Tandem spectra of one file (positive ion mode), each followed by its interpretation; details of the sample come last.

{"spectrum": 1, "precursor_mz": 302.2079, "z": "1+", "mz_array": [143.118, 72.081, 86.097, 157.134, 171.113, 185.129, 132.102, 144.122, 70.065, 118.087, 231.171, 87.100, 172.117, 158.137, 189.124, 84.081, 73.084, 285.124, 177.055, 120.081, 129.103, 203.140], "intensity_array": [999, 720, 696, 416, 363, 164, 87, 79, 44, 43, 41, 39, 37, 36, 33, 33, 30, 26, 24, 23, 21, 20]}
Ion C14H28N3O4+, likely [M+H]+ of C14H27N3O4; structure open. RT = 1.8 min.
Chance of each structure for C14H27N3O4 [M+H]+: Ala-Val-Ile, CCC(C)C(NC(=O)C(NC(=O)C(C)N)C(C)C)C(=O)O: 18%; Ala-Val-Leu, CC(C)CC(NC(=O)C(NC(=O)C(C)N)C(C)C)C(=O)O: 12%; not listed: 70%
Assigned peaks: m/z 70.065 C4H8N+; m/z 72.081 C4H10N+; m/z 86.097 C5H12N+; m/z 118.087 C5H12NO2+; m/z 132.102 C6H14NO2+; m/z 143.118 C7H15N2O+; m/z 157.134 C8H17N2O+; m/z 171.113 C8H15N2O2+; m/z 185.129 C9H17N2O2+; m/z 231.171 C11H23N2O3+ loss of C3H5NO

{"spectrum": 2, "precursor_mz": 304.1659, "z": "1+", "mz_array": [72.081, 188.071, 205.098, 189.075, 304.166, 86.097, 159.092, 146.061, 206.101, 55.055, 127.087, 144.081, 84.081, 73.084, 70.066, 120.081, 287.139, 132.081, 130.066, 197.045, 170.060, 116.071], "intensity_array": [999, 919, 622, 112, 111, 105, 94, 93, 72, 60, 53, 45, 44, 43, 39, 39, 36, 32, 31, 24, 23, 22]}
[M+H]+ of Val-trp (C16H21N3O3); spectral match. CC(C)C(N)C(=O)NC(Cc1c[nH]c2ccccc12)C(=O)O. RT = 2.0 min.
Assigned peaks: m/z 55.055 C4H7+; m/z 70.066 C4H8N+; m/z 72.081 C4H10N+ valine immonium; m/z 84.081 C5H10N+; m/z 86.097 C5H12N+; m/z 116.071 C5H10NO2+; m/z 120.081 C8H10N+; m/z 127.087 C6H11N2O+; m/z 130.066 C9H8N+ indolylmethyl (quinolinium); m/z 132.081 C9H10N+ (*Cc1c[nH]c2ccccc12); m/z 144.081 C10H10N+; m/z 146.061 C9H8NO+; m/z 159.092 C10H11N2+ tryptophan immonium; m/z 170.060 C11H8NO+; m/z 188.071 C11H10NO2+ (*C(Cc1c[nH]c2ccccc12)C(=O)O); m/z 205.098 C11H13N2O2+ (*NC(Cc1c[nH]c2ccccc12)C(=O)O); m/z 287.139 C16H19N2O3+ loss of NH3; m/z 304.166 C16H22N3O3+ (precursor)

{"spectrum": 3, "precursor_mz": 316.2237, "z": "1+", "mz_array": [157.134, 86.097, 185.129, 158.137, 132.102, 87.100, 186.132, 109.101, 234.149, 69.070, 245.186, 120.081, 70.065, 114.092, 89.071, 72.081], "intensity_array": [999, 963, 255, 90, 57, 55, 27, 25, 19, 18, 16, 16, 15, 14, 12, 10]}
Ion C15H30N3O4+, likely [M+H]+ of C15H29N3O4; structure open. RT = 2.1 min.
Chance of each structure for C15H29N3O4 [M+H]+: Ala-Ile-Ile, CCC(C)C(NC(=O)C(NC(=O)C(C)N)C(C)CC)C(=O)O: 8%; Ala-Ile-Leu, CCC(C)C(NC(=O)C(C)N)C(=O)NC(CC(C)C)C(=O)O: 6%; Ala-Leu-Ile, CCC(C)C(NC(=O)C(CC(C)C)NC(=O)C(C)N)C(=O)O: 5%; Ala-Leu-Leu, CC(C)CC(NC(=O)C(CC(C)C)NC(=O)C(C)N)C(=O)O: 3%; not listed: 78%
Assigned peaks: m/z 86.097 C5H12N+; m/z 132.102 C6H14NO2+; m/z 157.134 C8H17N2O+; m/z 185.129 C9H17N2O2+

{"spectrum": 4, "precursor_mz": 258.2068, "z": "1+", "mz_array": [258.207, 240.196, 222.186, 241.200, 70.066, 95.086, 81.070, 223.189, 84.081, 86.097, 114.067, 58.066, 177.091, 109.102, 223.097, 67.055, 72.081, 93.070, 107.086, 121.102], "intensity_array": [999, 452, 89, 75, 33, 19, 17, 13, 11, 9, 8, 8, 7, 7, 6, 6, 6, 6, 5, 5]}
Ion C14H28NO3+, likely [M+H]+ of C14H27NO3; structure open. RT = 2.2 min.
Chance of each structure for C14H27NO3 [M+H]+: CC1NC(CCCCCCCC(=O)O)CCC1O: 21%; not listed: 79%
Assigned peaks: m/z 70.066 C4H8N+; m/z 95.086 C7H11+; m/z 222.186 C14H24NO+ loss of 2 H2O; m/z 240.196 C14H26NO2+ loss of H2O; m/z 258.207 C14H28NO3+ (precursor)

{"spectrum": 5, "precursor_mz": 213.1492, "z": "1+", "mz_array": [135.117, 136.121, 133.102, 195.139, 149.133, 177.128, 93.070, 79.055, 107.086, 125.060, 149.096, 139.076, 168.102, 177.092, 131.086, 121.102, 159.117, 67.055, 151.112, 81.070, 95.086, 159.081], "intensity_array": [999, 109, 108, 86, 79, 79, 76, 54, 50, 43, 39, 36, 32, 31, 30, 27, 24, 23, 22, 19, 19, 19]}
Composition C12H21O3+; not identified further. RT = 2.2 min.
Assigned peaks: m/z 79.055 C6H7+; m/z 93.070 C7H9+; m/z 107.086 C8H11+; m/z 125.060 C7H9O2+ loss of C5H12O; m/z 135.117 C10H15+ loss of C2H6O3; m/z 149.133 C11H17+ loss of CH2O2 + H2O; m/z 177.128 C12H17O+ loss of 2 H2O; m/z 195.139 C12H19O2+ loss of H2O

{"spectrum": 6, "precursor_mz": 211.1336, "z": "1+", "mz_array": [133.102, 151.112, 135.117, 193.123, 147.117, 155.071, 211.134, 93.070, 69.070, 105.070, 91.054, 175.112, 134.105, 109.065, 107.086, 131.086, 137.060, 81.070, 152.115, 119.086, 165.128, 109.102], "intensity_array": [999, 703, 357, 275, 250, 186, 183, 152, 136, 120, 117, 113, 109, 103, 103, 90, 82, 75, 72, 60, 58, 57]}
Level 2: Jasmonic acid | C12H18O3 | [M+H]+ | CCC=CCC1C(=O)CCC1CC(=O)O. RT = 2.2 min.
Assigned peaks: m/z 69.070 C5H9+ (*CC=CCC); m/z 81.070 C6H9+; m/z 91.054 C7H7+; m/z 93.070 C7H9+; m/z 105.070 C8H9+; m/z 107.086 C8H11+; m/z 109.065 C7H9O+; m/z 109.102 C8H13+; m/z 119.086 C9H11+ loss of C3H8O3; m/z 131.086 C10H11+ loss of C2H8O3; m/z 137.060 C8H9O2+ loss of C4H10O; m/z 147.117 C11H15+ loss of CH2O2 + H2O; m/z 151.112 C10H15O+ (*C1CCC(=O)C1CC=CCC); m/z 155.071 C8H11O3+ (*CC1C(=O)CCC1CC(=O)O); m/z 165.128 C11H17O+ loss of CH2O2; m/z 175.112 C12H15O+ loss of 2 H2O; m/z 193.123 C12H17O2+ loss of H2O; m/z 211.134 C12H19O3+ (precursor)

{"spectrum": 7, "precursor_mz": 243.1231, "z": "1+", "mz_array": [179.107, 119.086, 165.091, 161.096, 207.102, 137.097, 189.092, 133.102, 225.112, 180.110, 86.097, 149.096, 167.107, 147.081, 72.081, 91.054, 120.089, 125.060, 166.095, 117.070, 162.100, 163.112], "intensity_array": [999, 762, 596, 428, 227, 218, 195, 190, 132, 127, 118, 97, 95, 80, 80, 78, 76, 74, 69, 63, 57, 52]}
Precursor ion composition C12H19O5+; no structure assigned. RT = 2.3 min.
Assigned peaks: m/z 91.054 C7H7+; m/z 117.070 C9H9+; m/z 119.086 C9H11+; m/z 125.060 C7H9O2+; m/z 137.097 C9H13O+; m/z 147.081 C10H11O+ loss of C2H8O4; m/z 149.096 C10H13O+ loss of C2H6O4; m/z 161.096 C11H13O+ loss of CH6O4; m/z 163.112 C11H15O+ loss of CH4O4; m/z 165.091 C10H13O2+ loss of C2H6O3; m/z 167.107 C10H15O2+ loss of C2H4O3; m/z 179.107 C11H15O2+ loss of CH2O2 + H2O; m/z 189.092 C12H13O2+ loss of 3 H2O; m/z 207.102 C12H15O3+ loss of 2 H2O; m/z 225.112 C12H17O4+ loss of H2O

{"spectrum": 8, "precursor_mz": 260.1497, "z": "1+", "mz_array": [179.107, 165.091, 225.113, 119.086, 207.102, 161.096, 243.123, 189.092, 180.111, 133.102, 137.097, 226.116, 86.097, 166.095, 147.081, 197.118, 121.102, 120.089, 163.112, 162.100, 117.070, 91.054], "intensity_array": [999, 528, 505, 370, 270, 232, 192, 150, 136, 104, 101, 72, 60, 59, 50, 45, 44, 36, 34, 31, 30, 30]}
Composition C12H22NO5+; not identified further. RT = 2.3 min.
Assigned peaks: m/z 119.086 C9H11+; m/z 137.097 C9H13O+; m/z 147.081 C10H11O+; m/z 161.096 C11H13O+ loss of CH9NO4; m/z 165.091 C10H13O2+ loss of C2H9NO3; m/z 179.107 C11H15O2+ loss of CH7NO3; m/z 189.092 C12H13O2+ loss of H9NO3; m/z 197.118 C11H17O3+ loss of CH5NO2; m/z 207.102 C12H15O3+ loss of 2 H2O + NH3; m/z 225.113 C12H17O4+ loss of H2O + NH3; m/z 243.123 C12H19O5+ loss of NH3

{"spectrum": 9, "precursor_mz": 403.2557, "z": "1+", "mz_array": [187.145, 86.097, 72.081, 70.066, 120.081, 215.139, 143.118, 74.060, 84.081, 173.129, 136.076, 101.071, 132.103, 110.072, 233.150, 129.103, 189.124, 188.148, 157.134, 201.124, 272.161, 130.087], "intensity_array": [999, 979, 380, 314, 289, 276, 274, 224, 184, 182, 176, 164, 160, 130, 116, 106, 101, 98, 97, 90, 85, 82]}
Ion C18H35N4O6+, likely [M+H]+ of C18H34N4O6; structure open. RT = 2.4 min.
Assigned peaks: m/z 70.066 C4H8N+; m/z 72.081 C4H10N+; m/z 74.060 C3H8NO+; m/z 84.081 C5H10N+; m/z 86.097 C5H12N+; m/z 101.071 C4H9N2O+; m/z 110.072 C5H8N3+; m/z 120.081 C8H10N+; m/z 129.103 C6H13N2O+; m/z 130.087 C6H12NO2+; m/z 132.103 C6H14NO2+; m/z 136.076 C8H10NO+; m/z 143.118 C7H15N2O+; m/z 157.134 C8H17N2O+; m/z 173.129 C8H17N2O2+; m/z 187.145 C9H19N2O2+; m/z 189.124 C8H17N2O3+; m/z 201.124 C9H17N2O3+; m/z 215.139 C10H19N2O3+; m/z 233.150 C10H21N2O4+; m/z 272.161 C12H22N3O4+

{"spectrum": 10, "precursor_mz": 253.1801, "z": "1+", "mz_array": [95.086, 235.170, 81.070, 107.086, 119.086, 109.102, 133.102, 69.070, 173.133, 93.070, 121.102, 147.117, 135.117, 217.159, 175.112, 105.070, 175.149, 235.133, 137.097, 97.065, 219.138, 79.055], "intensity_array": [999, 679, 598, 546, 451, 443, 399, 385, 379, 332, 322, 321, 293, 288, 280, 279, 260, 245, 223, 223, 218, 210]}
Ion C15H25O3+, likely [M+H]+ of C15H24O3; structure open. RT = 2.5 min.
Assigned peaks: m/z 69.070 C5H9+; m/z 79.055 C6H7+; m/z 81.070 C6H9+; m/z 93.070 C7H9+; m/z 95.086 C7H11+; m/z 97.065 C6H9O+; m/z 105.070 C8H9+; m/z 107.086 C8H11+; m/z 109.102 C8H13+; m/z 119.086 C9H11+; m/z 135.117 C10H15+; m/z 137.097 C9H13O+; m/z 147.117 C11H15+; m/z 173.133 C13H17+ loss of C2H8O3; m/z 175.112 C12H15O+ loss of C3H10O2; m/z 175.149 C13H19+ loss of C2H6O3; m/z 217.159 C15H21O+ loss of 2 H2O; m/z 219.138 C14H19O2+ loss of CH6O; m/z 235.170 C15H23O2+ loss of H2O

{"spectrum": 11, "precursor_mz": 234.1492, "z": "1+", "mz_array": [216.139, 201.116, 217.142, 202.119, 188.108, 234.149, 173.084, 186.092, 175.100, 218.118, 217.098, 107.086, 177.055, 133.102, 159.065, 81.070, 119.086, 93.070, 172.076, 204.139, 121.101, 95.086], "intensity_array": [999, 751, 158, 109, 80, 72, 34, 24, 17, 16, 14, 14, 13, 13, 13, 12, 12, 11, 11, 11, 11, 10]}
Composition C14H20NO2+; not identified further. RT = 2.6 min.
Assigned peaks: m/z 188.108 C12H14NO+ loss of C2H6O; m/z 201.116 C13H15NO+•; m/z 216.139 C14H18NO+ loss of H2O; m/z 234.149 C14H20NO2+ (precursor)

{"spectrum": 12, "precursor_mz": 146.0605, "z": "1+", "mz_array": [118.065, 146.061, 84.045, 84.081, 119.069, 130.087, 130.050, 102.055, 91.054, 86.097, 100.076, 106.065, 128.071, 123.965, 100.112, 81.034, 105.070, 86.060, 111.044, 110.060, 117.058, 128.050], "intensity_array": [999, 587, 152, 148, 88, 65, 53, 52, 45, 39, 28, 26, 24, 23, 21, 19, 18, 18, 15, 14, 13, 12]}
Composition C9H8NO+; not identified further. RT = 2.6 min.
Assigned peaks: m/z 91.054 C7H7+ loss of C2HNO; m/z 118.065 C8H8N+ loss of CO; m/z 146.061 C9H8NO+ (precursor)

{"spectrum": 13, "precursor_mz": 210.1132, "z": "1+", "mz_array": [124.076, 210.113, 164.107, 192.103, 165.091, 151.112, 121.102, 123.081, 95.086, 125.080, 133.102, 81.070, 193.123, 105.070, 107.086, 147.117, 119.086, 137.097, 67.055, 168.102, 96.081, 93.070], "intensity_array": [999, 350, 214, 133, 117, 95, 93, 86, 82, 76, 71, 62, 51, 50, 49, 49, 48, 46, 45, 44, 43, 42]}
Ion C11H16NO3+, likely [M+H]+ of C11H15NO3; structure open. RT = 2.6 min.
Assigned peaks: m/z 67.055 C5H7+; m/z 81.070 C6H9+; m/z 93.070 C7H9+; m/z 95.086 C7H11+; m/z 96.081 C6H10N+; m/z 105.070 C8H9+; m/z 107.086 C8H11+; m/z 119.086 C9H11+ loss of C2H5NO3; m/z 123.081 C8H11O+ loss of C3H5NO2; m/z 124.076 C7H10NO+ loss of C4H6O2; m/z 137.097 C9H13O+ loss of C2H3NO2; m/z 151.112 C10H15O+ loss of CHNO2; m/z 164.107 C10H14NO+ loss of CH2O2; m/z 165.091 C10H13O2+ loss of CH3NO; m/z 168.102 C9H14NO2+ loss of C2H2O; m/z 192.103 C11H14NO2+ loss of H2O; m/z 210.113 C11H16NO3+ (precursor)

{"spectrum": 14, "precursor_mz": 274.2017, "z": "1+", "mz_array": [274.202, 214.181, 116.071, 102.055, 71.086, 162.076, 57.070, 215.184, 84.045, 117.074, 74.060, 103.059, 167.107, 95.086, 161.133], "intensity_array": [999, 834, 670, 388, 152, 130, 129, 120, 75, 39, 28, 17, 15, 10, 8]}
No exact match. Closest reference: a known compound, CCCCCCCCNC(CC(=O)O)C(=O)O ([M+H]+ 246.1700), shifted by +28.0313 (+C2H4). Formula C14H27NO4, [M+H]+. The scaffold is a hypothesis. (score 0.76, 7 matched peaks). RT = 2.7 min.
Assigned peaks: m/z 57.070 C4H9+; m/z 71.086 C5H11+; m/z 84.045 C4H6NO+; m/z 102.055 C4H8NO2+; m/z 116.071 C5H10NO2+; m/z 162.076 C6H12NO4+; m/z 214.181 C12H24NO2+ loss of C2H4O2; m/z 274.202 C14H28NO4+ (precursor)

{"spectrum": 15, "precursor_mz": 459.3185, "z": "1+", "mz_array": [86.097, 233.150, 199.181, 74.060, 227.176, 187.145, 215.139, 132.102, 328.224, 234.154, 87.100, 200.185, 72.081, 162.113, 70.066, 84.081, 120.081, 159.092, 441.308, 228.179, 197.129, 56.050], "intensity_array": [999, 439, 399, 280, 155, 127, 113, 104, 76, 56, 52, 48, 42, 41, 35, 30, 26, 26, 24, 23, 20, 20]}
Ion C22H43N4O6+, likely [M+H]+ of C22H42N4O6; structure open. RT = 2.7 min.
Assigned peaks: m/z 72.081 C4H10N+; m/z 74.060 C3H8NO+; m/z 86.097 C5H12N+; m/z 132.102 C6H14NO2+; m/z 162.113 C7H16NO3+; m/z 187.145 C9H19N2O2+; m/z 199.181 C11H23N2O+; m/z 215.139 C10H19N2O3+; m/z 227.176 C12H23N2O2+; m/z 233.150 C10H21N2O4+; m/z 328.224 C16H30N3O4+

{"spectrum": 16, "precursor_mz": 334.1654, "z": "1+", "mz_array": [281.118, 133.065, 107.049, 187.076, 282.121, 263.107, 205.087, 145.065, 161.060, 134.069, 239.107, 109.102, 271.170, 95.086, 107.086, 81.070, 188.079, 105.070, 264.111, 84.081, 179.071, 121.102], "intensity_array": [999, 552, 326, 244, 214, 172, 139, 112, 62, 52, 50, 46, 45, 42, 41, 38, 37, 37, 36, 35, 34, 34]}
Ion C18H24NO5+, likely [M+NH4]+ of C18H20O5; structure open. RT = 2.8 min.
Assigned peaks: m/z 95.086 C7H11+; m/z 107.049 C7H7O+; m/z 107.086 C8H11+; m/z 109.102 C8H13+; m/z 133.065 C9H9O+; m/z 145.065 C10H9O+; m/z 161.060 C10H9O2+; m/z 187.076 C12H11O2+; m/z 205.087 C12H13O3+; m/z 239.107 C16H15O2+ loss of C2H9NO3; m/z 263.107 C18H15O2+ loss of H9NO3; m/z 281.118 C18H17O3+ loss of 2 H2O + NH3

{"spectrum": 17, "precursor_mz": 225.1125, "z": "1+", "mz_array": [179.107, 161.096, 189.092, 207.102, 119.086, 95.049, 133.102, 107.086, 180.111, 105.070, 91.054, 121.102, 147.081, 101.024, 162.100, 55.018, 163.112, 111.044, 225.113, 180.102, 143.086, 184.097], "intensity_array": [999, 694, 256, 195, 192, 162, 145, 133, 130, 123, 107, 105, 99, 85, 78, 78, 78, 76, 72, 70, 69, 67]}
Composition C12H17O4+; not identified further. Another ion of the same compound would help confirm this. RT = 2.8 min.
Assigned peaks: m/z 55.018 C3H3O+; m/z 91.054 C7H7+; m/z 95.049 C6H7O+; m/z 101.024 C4H5O3+; m/z 105.070 C8H9+; m/z 107.086 C8H11+; m/z 111.044 C6H7O2+; m/z 119.086 C9H11+; m/z 143.086 C11H11+ loss of CH6O4; m/z 147.081 C10H11O+ loss of C2H6O3; m/z 161.096 C11H13O+ loss of CH2O2 + H2O; m/z 163.112 C11H15O+ loss of CH2O3; m/z 179.107 C11H15O2+ loss of CH2O2; m/z 189.092 C12H13O2+ loss of 2 H2O; m/z 207.102 C12H15O3+ loss of H2O; m/z 225.113 C12H17O4+ (precursor)

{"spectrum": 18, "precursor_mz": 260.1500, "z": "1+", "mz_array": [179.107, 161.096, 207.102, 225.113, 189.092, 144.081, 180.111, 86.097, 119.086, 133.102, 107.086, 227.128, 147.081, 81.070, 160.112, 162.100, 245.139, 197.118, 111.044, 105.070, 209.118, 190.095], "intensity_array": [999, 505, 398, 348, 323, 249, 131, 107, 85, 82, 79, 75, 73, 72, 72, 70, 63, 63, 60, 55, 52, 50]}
Composition C12H22NO5+; not identified further. RT = 2.8 min.
Assigned peaks: m/z 81.070 C6H9+; m/z 105.070 C8H9+; m/z 107.086 C8H11+; m/z 111.044 C6H7O2+; m/z 119.086 C9H11+; m/z 147.081 C10H11O+; m/z 160.112 C11H14N+; m/z 161.096 C11H13O+ loss of CH9NO4; m/z 179.107 C11H15O2+ loss of CH7NO3; m/z 189.092 C12H13O2+ loss of H9NO3; m/z 197.118 C11H17O3+ loss of CH5NO2; m/z 207.102 C12H15O3+ loss of 2 H2O + NH3; m/z 225.113 C12H17O4+ loss of H2O + NH3

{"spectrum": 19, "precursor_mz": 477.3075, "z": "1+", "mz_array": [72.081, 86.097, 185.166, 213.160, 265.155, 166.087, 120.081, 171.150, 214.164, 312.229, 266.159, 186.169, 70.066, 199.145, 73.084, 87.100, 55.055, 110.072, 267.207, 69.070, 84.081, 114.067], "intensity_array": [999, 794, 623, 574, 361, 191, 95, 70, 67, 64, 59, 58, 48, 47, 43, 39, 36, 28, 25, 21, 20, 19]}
Ion C25H41N4O5+, likely [M+H]+ of C25H40N4O5; structure open. RT = 2.8 min.
Chance of each structure for C25H40N4O5 [M+H]+: CCC(C)C(N)C(=O)NC(C(=O)NC(C(=O)NC(Cc1ccccc1)C(=O)O)C(C)C)C(C)C (in silico): 19%; CC(C)CC(N)C(=O)NC(C(=O)NC(C(=O)NC(Cc1ccccc1)C(=O)O)C(C)C)C(C)C (in silico): 3%; not listed: 78%
Assigned peaks: m/z 70.066 C4H8N+; m/z 72.081 C4H10N+; m/z 86.097 C5H12N+; m/z 120.081 C8H10N+; m/z 166.087 C9H12NO2+; m/z 171.150 C9H19N2O+; m/z 185.166 C10H21N2O+; m/z 199.145 C10H19N2O2+; m/z 213.160 C11H21N2O2+; m/z 265.155 C14H21N2O3+; m/z 312.229 C16H30N3O3+

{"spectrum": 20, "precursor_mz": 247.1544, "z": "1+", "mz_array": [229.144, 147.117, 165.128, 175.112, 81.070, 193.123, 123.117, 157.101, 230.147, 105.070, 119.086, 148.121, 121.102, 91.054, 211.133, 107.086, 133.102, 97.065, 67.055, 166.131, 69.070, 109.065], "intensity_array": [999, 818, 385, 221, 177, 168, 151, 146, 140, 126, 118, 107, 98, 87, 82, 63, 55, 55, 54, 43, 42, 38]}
Ion C12H23O5+, likely [M+H]+ of C12H22O5; structure open. RT = 2.8 min.
Chance of each structure for C12H22O5 [M+H]+: 3-hydroxydodecanedioic acid, O=C(O)CCCCCCCCC(O)CC(=O)O: 43%; 6-hydroxydodecanedioic acid, O=C(O)CCCCCC(O)CCCCC(=O)O: 8%; 5-hydroxydodecanedioic acid, O=C(O)CCCCCCC(O)CCCC(=O)O: 5%; not listed: 44%
Assigned peaks: m/z 67.055 C5H7+; m/z 69.070 C5H9+; m/z 81.070 C6H9+; m/z 91.054 C7H7+; m/z 97.065 C6H9O+; m/z 105.070 C8H9+; m/z 107.086 C8H11+; m/z 119.086 C9H11+; m/z 123.117 C9H15+; m/z 147.117 C11H15+; m/z 157.101 C12H13+ loss of H10O5; m/z 165.128 C11H17O+ loss of CH6O4; m/z 175.112 C12H15O+ loss of H8O4; m/z 193.123 C12H17O2+ loss of 3 H2O; m/z 211.133 C12H19O3+ loss of 2 H2O; m/z 229.144 C12H21O4+ loss of H2O

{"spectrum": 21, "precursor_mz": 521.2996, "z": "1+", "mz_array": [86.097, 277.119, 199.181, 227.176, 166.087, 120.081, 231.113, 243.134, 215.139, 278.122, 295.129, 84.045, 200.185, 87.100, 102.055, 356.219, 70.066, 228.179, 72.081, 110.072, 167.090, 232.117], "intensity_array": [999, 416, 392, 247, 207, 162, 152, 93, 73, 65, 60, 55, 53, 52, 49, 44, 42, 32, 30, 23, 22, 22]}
Ion C26H41N4O7+, likely [M+H]+ of C26H40N4O7; structure open. RT = 2.8 min.
Chance of each structure for C26H40N4O7 [M+H]+: CCC(C)C(N)C(=O)NC(C(=O)NC(CCC(=O)O)C(=O)NC(Cc1ccccc1)C(=O)O)C(C)CC (in silico): 11%; CCC(C)C(N)C(=O)NC(CC(C)C)C(=O)NC(CCC(=O)O)C(=O)NC(Cc1ccccc1)C(=O)O (in silico): 4%; CCC(C)C(NC(=O)C(N)CC(C)C)C(=O)NC(CCC(=O)O)C(=O)NC(Cc1ccccc1)C(=O)O (in silico): 4%; not listed: 81%
Assigned peaks: m/z 70.066 C4H8N+; m/z 84.045 C4H6NO+; m/z 86.097 C5H12N+; m/z 102.055 C4H8NO2+; m/z 120.081 C8H10N+; m/z 166.087 C9H12NO2+; m/z 199.181 C11H23N2O+; m/z 215.139 C10H19N2O3+; m/z 227.176 C12H23N2O2+; m/z 231.113 C13H15N2O2+; m/z 243.134 C11H19N2O4+; m/z 277.119 C14H17N2O4+; m/z 295.129 C14H19N2O5+; m/z 356.219 C17H30N3O5+

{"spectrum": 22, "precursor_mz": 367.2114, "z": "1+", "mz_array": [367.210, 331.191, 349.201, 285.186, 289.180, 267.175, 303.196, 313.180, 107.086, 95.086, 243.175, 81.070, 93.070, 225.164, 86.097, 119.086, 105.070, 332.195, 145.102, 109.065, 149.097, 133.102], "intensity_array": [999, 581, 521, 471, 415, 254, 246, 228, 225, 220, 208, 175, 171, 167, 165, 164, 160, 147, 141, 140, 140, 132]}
Not annotated. RT = 2.8 min

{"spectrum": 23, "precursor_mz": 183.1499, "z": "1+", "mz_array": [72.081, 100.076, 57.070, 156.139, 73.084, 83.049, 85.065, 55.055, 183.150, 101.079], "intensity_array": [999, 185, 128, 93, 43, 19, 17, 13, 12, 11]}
Composition C10H19N2O+; not identified further. RT = 2.9 min.
Assigned peaks: m/z 57.070 C4H9+; m/z 72.081 C4H10N+; m/z 100.076 C5H10NO+ loss of C5H9N; m/z 156.139 C9H18NO+ loss of HCN; m/z 183.150 C10H19N2O+ (precursor)

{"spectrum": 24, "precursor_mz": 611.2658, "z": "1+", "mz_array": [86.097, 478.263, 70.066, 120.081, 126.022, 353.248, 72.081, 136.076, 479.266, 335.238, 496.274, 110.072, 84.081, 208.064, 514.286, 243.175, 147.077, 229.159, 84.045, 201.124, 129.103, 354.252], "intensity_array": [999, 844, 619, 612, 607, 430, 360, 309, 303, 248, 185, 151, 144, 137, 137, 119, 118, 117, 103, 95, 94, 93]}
Ion C26H47N2O10S2+, likely [M+NH4]+ of C26H43NO10S2; structure open. Likely class: Steroids and steroid derivatives. RT = 2.9 min.
Chance of each structure for C26H43NO10S2 [M+NH4]+: Taurocholenate sulfate, CC(C=CC(=O)NCCS(=O)(=O)O)C1CCC2C3C(O)CC4CC(OS(=O)(=O)O)CCC4(C)C3CC(O)C12C: 6%; CC(CCC(=O)NCCS(=O)(=O)O)C1CCC2C3C(O)CC4CC(=O)CCC4(C)C3CC(OS(=O)(=O)O)C12C (in silico): 6%; CC(CCC(=O)NCCS(=O)(=O)O)C1CCC2C3C(OS(=O)(=O)O)CC4CC(=O)CCC4(C)C3CC(O)C12C (in silico): 5%; not listed: 83%
Assigned peaks: m/z 70.066 C4H8N+; m/z 72.081 C4H10N+; m/z 84.045 C4H6NO+; m/z 84.081 C5H10N+; m/z 86.097 C5H12N+; m/z 120.081 C8H10N+; m/z 126.022 C2H8NO3S+; m/z 129.103 C6H13N2O+; m/z 136.076 C8H10NO+; m/z 147.077 C5H11N2O3+; m/z 201.124 C9H17N2O3+; m/z 208.064 C7H14NO4S+; m/z 229.159 C16H21O+; m/z 243.175 C17H23O+; m/z 514.286 C26H44NO7S+ loss of H3NO3S

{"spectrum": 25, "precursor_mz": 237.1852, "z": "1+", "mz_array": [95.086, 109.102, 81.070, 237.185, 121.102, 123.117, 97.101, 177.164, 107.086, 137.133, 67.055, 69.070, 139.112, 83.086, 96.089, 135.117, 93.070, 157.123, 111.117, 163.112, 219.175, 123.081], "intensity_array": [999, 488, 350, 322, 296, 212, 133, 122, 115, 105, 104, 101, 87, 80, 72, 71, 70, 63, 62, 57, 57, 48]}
Composition C15H25O2+; not identified further. RT = 2.9 min.
Assigned peaks: m/z 67.055 C5H7+; m/z 69.070 C5H9+; m/z 81.070 C6H9+; m/z 83.086 C6H11+; m/z 93.070 C7H9+; m/z 95.086 C7H11+; m/z 97.101 C7H13+; m/z 107.086 C8H11+; m/z 109.102 C8H13+; m/z 111.117 C8H15+; m/z 123.081 C8H11O+; m/z 123.117 C9H15+; m/z 135.117 C10H15+; m/z 137.133 C10H17+; m/z 139.112 C9H15O+ loss of C6H10O; m/z 157.123 C9H17O2+ loss of C6H8; m/z 163.112 C11H15O+ loss of C4H10O; m/z 177.164 C13H21+ loss of C2H4O2; m/z 219.175 C15H23O+ loss of H2O; m/z 237.185 C15H25O2+ (precursor)

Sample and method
Organism: Mus musculus
Acquired on: Q-Exactive
Material: feces
Title: assorted dataset
